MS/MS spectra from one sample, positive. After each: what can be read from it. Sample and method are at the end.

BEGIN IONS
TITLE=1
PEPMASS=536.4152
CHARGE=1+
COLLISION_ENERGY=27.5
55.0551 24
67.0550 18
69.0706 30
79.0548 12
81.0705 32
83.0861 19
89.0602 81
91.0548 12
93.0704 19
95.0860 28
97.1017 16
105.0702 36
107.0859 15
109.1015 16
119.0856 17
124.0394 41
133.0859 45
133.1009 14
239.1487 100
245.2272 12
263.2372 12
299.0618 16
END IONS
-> Main product ions: 239.1487 C10H23O6+, 105.0702 C8H9+. Ion formula C28H58NO8+; adduct and structure open.

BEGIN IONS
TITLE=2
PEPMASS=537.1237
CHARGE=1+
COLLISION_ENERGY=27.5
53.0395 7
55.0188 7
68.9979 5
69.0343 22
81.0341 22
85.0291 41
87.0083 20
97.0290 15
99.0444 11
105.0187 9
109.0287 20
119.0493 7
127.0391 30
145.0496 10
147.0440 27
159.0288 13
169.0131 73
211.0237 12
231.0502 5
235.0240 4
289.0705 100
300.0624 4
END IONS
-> Fragment formulas: 289.0705 C15H13O6+, 169.0131 C7H5O5+, 147.0440 C9H7O2+, 127.0391 C6H7O3+, 85.0291 C4H5O2+, 69.0343 C4H5O+. C24H25O14+; most likely C24H24O14 as [M+H]+. No structure assigned. Likely class: Flavonoids.

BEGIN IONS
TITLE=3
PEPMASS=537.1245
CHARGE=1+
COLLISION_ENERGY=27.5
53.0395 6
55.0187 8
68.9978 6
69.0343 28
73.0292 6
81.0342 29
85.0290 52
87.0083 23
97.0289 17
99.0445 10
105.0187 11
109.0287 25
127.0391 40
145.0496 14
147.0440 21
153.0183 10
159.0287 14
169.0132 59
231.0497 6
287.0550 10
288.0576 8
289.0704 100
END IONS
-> Main product ions: 289.0704 C15H13O6+, 169.0132 C7H5O5+, 127.0391 C6H7O3+, 85.0290 C4H5O2+, 81.0342 C5H5O+, 69.0343 C4H5O+. C24H25O14+; most likely C24H24O14 as [M+H]+. No structure assigned. Likely class: Flavonoids.

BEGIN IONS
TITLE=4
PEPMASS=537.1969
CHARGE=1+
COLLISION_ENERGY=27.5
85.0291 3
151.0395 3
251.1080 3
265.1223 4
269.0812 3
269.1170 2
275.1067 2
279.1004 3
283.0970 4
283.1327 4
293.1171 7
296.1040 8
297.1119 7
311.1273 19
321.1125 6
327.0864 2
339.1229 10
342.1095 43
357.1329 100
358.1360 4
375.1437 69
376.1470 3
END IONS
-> Fragments: 375.1437 C20H23O7+, 357.1329 C20H21O6+, 311.1273 C19H19O4+. C26H33O12+; most likely C26H32O12 as [M+H]+. No structure assigned.

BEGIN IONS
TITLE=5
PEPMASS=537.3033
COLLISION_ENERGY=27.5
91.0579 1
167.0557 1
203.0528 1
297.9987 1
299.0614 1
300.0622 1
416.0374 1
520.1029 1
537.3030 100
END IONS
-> Not annotated.

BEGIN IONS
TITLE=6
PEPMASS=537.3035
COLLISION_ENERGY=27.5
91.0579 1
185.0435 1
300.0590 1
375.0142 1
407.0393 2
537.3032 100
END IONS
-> Unassigned.

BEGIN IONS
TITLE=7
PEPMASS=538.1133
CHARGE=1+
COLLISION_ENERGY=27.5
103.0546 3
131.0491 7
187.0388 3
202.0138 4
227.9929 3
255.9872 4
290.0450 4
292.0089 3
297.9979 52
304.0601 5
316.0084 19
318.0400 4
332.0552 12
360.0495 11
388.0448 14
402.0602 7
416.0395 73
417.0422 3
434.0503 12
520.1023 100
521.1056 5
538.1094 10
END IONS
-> Fragment formulas: 520.1023 C30H18NO8+, 332.0552 C19H10NO5+. Ion formula C30H20NO9+; adduct and structure open.

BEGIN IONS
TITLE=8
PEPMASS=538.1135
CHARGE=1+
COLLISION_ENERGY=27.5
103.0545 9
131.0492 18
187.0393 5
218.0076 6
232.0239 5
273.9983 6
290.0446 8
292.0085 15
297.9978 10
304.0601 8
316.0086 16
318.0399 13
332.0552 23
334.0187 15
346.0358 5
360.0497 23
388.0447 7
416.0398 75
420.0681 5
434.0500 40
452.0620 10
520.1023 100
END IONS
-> Assigned ions: 520.1023 C30H18NO8+, 434.0500 C22H12NO9+. Ion formula C30H20NO9+; adduct and structure open.

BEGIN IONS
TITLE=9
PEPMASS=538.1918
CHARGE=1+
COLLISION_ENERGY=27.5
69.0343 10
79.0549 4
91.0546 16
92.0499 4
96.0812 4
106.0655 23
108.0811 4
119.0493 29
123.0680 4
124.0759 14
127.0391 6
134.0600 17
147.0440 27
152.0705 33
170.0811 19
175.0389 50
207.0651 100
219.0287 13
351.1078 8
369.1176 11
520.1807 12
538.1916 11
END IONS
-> Fragment formulas: 207.0651 C11H11O4+, 175.0389 C10H7O3+, 152.0705 C8H10NO2+, 119.0493 C8H7O+. Ion formula C25H32NO12+; adduct and structure open.

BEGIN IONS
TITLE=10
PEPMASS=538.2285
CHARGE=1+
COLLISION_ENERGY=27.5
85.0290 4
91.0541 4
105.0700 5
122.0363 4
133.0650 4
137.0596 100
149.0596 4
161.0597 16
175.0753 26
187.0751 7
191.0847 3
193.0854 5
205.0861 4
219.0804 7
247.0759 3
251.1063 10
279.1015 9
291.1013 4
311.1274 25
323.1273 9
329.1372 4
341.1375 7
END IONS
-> Fragment formulas: 311.1274 C19H19O4+, 175.0753 C11H11O2+, 161.0597 C10H9O2+, 137.0596 C8H9O2+. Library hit: Dehydrodiconiferyl alcohol 4-O-beta-D-glucopyranoside; C26H32O11; [M+NH4]+; COc1cc(C2Oc3c(OC)cc(C=CCO)cc3C2CO)ccc1OC1OC(CO)C(O)C(O)C1O. Regioisomers cannot be ruled out by MS2.

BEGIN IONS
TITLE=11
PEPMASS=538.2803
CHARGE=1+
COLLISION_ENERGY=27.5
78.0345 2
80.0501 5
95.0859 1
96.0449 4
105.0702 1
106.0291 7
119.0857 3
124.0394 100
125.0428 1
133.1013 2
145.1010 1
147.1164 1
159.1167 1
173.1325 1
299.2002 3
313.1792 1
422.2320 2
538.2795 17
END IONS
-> Fragment formulas: 124.0394 C6H6NO2+, 106.0291 C6H4NO+. Ion formula C31H40NO7+; adduct and structure open.

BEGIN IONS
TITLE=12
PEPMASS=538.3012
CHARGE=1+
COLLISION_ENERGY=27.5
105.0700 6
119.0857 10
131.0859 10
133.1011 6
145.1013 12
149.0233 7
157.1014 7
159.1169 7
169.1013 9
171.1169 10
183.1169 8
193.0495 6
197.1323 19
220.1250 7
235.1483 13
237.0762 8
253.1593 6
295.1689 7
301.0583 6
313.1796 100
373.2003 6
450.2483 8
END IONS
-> Fragment formulas: 313.1796 C20H25O3+, 235.1483 C18H19+, 197.1323 C15H17+, 171.1169 C13H15+, 145.1013 C11H13+, 119.0857 C9H11+. C28H44NO9+; most likely C28H40O9 as [M+NH4]+. No structure assigned.
Chance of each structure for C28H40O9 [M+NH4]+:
- Scutebata E, CC(=O)OC1C(OC(C)=O)C2(C)OC3(CCC2(C)C2C(OC(=O)C(C)C)CC=C(C)C12C)COC(=O)C3 (10%)
- none of these (90%)

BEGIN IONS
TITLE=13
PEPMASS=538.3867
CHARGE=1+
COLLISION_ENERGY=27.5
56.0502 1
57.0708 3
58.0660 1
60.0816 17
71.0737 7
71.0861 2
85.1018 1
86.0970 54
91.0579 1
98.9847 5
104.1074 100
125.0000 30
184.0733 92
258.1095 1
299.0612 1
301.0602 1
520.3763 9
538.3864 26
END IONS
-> Peaks explained: 184.0733 C5H15NO4P+, 104.1074 C5H14NO+. LPC 19:0, C27H56NO7P, [M+H]+; lysophosphatidylcholine by its class-specific fragments. Branching and the place of the chain on the backbone are not determined.

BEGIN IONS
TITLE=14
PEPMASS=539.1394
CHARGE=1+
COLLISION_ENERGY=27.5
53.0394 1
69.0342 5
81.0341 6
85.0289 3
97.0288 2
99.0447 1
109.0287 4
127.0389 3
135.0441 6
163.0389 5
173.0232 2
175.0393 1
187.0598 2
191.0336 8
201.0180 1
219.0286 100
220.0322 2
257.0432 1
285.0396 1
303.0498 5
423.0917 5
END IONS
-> Main product ions: 219.0286 C11H7O5+, 191.0336 C10H7O4+, 81.0341 C5H5O+. C24H27O14+; most likely C24H26O14 as [M+H]+. No structure assigned.

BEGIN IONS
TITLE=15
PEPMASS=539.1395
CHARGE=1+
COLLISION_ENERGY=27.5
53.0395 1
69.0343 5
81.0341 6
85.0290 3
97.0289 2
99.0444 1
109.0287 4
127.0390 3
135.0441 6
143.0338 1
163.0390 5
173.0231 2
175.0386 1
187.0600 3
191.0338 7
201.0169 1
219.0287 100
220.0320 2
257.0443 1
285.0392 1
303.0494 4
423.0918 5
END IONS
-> C24H27O14+; most likely C24H26O14 as [M+H]+. No structure assigned.

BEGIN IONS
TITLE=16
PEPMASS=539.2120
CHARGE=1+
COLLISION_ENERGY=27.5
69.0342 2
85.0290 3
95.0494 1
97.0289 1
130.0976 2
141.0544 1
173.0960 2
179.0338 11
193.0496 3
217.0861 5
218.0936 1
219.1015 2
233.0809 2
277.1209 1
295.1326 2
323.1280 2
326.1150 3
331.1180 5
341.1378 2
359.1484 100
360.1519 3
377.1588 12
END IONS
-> Assigned ions: 377.1588 C20H25O7+, 359.1484 C20H23O6+, 331.1180 C18H19O6+, 217.0861 C13H13O3+, 179.0338 C9H7O4+. C26H35O12+; most likely C26H34O12 as [M+H]+. No structure assigned.

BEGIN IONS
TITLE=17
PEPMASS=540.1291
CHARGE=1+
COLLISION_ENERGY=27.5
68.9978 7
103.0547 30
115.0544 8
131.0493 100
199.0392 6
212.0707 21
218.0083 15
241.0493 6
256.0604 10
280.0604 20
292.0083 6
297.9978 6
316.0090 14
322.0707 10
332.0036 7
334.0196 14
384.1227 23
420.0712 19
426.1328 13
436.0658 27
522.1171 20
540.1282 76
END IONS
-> Main product ions: 436.0658 C22H14NO9+, 131.0493 C9H7O+, 103.0547 C8H7+. Tentative composition C30H22NO9+.

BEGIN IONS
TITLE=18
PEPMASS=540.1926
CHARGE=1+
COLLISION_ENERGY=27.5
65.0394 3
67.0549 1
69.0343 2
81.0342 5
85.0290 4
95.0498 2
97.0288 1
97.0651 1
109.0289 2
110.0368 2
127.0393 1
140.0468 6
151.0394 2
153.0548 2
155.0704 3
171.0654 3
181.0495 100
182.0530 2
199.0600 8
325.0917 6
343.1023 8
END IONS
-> Peaks explained: 199.0600 C9H11O5+, 181.0495 C9H9O4+, 85.0290 C4H5O2+, 81.0342 C5H5O+. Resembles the [M+NH4]+ spectrum of 6-O-Vanilloylsucrose (COc1cc(C(=O)OCC2OC(OC3(CO)OC(CO)C(O)C3O)C(O)C(O)C2O)ccc1O, m/z 510.1817); the precursor differs by +CH2O. Ion C21H34NO15+, neutral C21H30O15. The formula is firmer than the structure. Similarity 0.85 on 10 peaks.

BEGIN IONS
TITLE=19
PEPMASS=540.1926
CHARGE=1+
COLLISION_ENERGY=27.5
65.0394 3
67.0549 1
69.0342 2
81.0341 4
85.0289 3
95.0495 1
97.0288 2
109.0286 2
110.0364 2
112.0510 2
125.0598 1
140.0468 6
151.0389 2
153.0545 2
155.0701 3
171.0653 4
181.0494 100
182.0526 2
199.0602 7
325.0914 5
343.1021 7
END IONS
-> Assigned ions: 343.1021 C15H19O9+, 199.0602 C9H11O5+, 181.0494 C9H9O4+. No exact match. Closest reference: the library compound, O=C(C=Cc1ccc(O)cc1)OCC1OC(O)C(OC2OC(CO)C(O)C(O)C2O)C(O)C1O ([M+NH4]+ 506.1868), shifted by +34.0055 (+H2O2). Ion C21H34NO15+, neutral C21H30O15. Likely change: two hydroxyls across a double bond. The formula is firmer than the structure. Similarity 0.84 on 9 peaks.

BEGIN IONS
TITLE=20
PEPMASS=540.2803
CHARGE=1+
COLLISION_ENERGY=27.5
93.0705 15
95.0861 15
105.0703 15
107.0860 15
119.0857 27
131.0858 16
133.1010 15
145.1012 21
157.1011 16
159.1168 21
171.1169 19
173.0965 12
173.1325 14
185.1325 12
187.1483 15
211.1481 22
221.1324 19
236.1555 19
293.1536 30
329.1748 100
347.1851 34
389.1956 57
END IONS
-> Assigned ions: 389.1956 C22H29O6+, 347.1851 C20H27O5+, 329.1748 C20H25O4+. C27H42NO10+; most likely C27H38O10 as [M+NH4]+. No structure assigned.

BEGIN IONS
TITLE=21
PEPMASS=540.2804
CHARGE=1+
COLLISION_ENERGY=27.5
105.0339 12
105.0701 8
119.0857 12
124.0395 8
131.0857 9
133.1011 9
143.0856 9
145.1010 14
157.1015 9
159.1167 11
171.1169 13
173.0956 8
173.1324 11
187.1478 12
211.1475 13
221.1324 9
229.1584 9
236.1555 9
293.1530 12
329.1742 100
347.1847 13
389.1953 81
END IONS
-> Assigned ions: 389.1953 C22H29O6+, 347.1847 C20H27O5+, 329.1742 C20H25O4+, 211.1475 C16H19+, 171.1169 C13H15+, 145.1010 C11H13+. C27H42NO10+; most likely C27H38O10 as [M+NH4]+. No structure assigned.

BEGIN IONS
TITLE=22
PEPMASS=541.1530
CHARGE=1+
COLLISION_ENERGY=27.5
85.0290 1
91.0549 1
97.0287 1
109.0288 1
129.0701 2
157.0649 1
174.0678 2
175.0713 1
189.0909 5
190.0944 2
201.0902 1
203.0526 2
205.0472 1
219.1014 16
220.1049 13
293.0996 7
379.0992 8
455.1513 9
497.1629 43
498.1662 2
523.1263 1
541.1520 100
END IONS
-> Assigned ions: 497.1629 C21H30NaO12+, 219.1014 C13H15O3+. C22H30NaO14+; most likely C22H30O14 as [M+Na]+. No structure assigned.

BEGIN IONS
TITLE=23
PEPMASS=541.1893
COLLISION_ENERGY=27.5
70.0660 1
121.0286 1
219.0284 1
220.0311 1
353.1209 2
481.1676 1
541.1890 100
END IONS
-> Unknown.

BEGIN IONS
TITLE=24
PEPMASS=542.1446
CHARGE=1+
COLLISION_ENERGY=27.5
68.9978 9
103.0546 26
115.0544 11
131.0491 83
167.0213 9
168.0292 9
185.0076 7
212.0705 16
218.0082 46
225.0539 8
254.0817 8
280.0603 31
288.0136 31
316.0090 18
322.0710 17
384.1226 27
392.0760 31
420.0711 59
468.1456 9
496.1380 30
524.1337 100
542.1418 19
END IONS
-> Peaks explained: 524.1337 C30H22NO8+, 420.0711 C22H14NO8+, 280.0603 C16H10NO4+, 131.0491 C9H7O+. Tentative composition C30H24NO9+.

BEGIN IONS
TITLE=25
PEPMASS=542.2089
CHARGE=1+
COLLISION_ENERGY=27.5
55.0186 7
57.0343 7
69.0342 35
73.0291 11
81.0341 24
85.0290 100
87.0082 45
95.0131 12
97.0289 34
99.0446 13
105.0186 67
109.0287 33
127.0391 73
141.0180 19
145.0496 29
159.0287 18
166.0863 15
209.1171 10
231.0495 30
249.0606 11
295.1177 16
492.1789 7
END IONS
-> C21H36NO15+; most likely C21H32O15 as [M+NH4]+. No structure assigned.

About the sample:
Species named by the depositors: Scutellaria barbata
Instrument: Q Exactive
Dataset: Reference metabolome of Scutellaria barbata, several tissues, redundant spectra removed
